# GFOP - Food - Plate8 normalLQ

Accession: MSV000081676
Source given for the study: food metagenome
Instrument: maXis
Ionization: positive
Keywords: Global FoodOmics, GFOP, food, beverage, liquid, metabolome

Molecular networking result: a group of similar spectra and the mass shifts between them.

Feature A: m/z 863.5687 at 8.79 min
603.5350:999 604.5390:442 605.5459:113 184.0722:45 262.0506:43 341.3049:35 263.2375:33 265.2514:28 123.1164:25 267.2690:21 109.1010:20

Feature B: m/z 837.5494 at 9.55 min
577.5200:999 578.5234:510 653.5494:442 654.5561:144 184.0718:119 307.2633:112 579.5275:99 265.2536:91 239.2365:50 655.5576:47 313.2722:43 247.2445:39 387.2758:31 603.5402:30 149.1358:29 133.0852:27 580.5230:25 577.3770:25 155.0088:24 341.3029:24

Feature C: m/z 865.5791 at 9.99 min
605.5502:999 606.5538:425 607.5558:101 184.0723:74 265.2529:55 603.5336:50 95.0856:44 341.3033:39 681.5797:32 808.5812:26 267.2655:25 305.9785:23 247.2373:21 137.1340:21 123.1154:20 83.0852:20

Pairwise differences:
C vs A: delta m/z 2.0104, +H2
C vs B: delta m/z 28.0297, +C2H4

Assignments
A: Likely formula C45H83O13P ([M+H]+, ion C45H84O13P+). Likely class: Glycerophospholipids.
C: Likely formula C45H85O13P ([M+H]+, ion C45H86O13P+). Likely class: Glycerophospholipids.
B: Likely formula C43H81O13P ([M+H]+, ion C43H82O13P+). Likely class: Glycerophospholipids.
